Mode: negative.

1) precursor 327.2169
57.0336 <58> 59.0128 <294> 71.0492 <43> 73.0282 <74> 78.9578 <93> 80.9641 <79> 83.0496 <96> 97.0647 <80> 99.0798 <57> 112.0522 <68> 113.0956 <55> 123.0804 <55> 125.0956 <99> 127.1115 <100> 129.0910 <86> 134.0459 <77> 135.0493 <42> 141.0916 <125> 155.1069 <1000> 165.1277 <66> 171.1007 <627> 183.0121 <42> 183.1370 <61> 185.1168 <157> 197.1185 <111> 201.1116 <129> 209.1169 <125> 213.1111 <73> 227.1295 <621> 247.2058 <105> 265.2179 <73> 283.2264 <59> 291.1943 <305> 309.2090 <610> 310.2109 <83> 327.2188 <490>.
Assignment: Peaks explained: 291.1943 C18H27O3-, 171.1007 C9H15O3-, 155.1069 C9H15O2-. Likely formula C18H32O5 ([M-H]-, ion C18H31O5-).

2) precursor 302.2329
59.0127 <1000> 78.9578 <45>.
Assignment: Ion formula C16H32NO4-; adduct and structure open.

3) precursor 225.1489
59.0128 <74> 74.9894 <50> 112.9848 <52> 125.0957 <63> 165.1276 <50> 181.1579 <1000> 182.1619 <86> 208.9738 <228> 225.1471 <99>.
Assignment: Likely formula C13H22O3 ([M-H]-, ion C13H21O3-).
Ranked candidates for C13H22O3 [M-H]-: 3-(7-methyloctyl)oxolane-2,5-dione, CC(C)CCCCCCC1CC(=O)OC1=O, p=9%; 3-(4,6-dimethylheptan-2-yl)oxolane-2,5-dione, CC(C)CC(C)CC(C)C1CC(=O)OC1=O, p=5%; 3-nonan-4-yloxolane-2,5-dione, CCCCCC(CCC)C1CC(=O)OC1=O, p=3%; 3-(2,4-dimethylheptyl)oxolane-2,5-dione, CCCC(C)CC(C)CC1CC(=O)OC1=O, p=3%; something else, p=80%

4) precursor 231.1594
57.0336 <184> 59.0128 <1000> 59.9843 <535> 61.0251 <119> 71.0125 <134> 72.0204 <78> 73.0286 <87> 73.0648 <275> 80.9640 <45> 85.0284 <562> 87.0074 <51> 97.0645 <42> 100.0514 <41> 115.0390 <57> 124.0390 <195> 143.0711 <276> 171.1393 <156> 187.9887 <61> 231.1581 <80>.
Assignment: Fragments: 143.0711 C7H11O3-, 85.0284 C4H5O2-, 73.0648 C4H9O-, 59.0128 C2H3O2-. Likely formula C10H20O2 ([M+CH3COO]-, ion C12H23O4-).

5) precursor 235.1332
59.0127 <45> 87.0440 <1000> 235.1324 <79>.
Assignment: Fragment formulas: 87.0440 C4H7O2-, 59.0127 C2H3O2-. Likely formula C14H20O3 ([M-H]-, ion C14H19O3-).
Ranked candidates for C14H20O3 [M-H]-: 2-(2-hydroxy-4-methylphenyl)propyl 2-methylpropanoate, Cc1ccc(C(C)COC(=O)C(C)C)c(O)c1 (in silico), p=6%; [(2R)-4-(4-hydroxyphenyl)butan-2-yl] butanoate, CCCC(=O)OC(C)CCc1ccc(O)cc1, p=4%; something else, p=90%

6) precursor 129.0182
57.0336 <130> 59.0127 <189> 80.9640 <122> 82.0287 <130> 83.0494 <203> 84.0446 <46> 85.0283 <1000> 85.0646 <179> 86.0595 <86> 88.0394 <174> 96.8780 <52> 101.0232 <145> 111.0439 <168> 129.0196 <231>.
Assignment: Main product ions: 101.0232 C4H5O3-, 85.0283 C4H5O2-, 59.0127 C2H3O2-. Ion formula C5H5O4-; adduct and structure open.

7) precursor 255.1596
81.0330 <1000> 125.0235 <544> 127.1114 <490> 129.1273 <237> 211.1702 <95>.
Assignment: Main product ions: 125.0235 C6H5O3-, 81.0330 C5H5O-. Ion formula C14H23O4-; adduct and structure open. Likely class: Fatty Acyls.

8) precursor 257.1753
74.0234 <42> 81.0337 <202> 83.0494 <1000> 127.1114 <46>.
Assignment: Peaks explained: 127.1114 C8H15O-, 83.0494 C5H7O-, 81.0337 C5H5O-. Likely formula C14H26O4 ([M-H]-, ion C14H25O4-).

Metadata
Species named by the depositors: Rattus norvegicus
Instrument: Thermo Q Exactive HF-X Orbitrap
Sample: method: negative ion mode, reversed phase HSS T3; chromatography: Reversed phase; ACQUITY UPLC HSS T3 (100 x 2.1mm,1.8um); material: Rat H9C2 cell line
Data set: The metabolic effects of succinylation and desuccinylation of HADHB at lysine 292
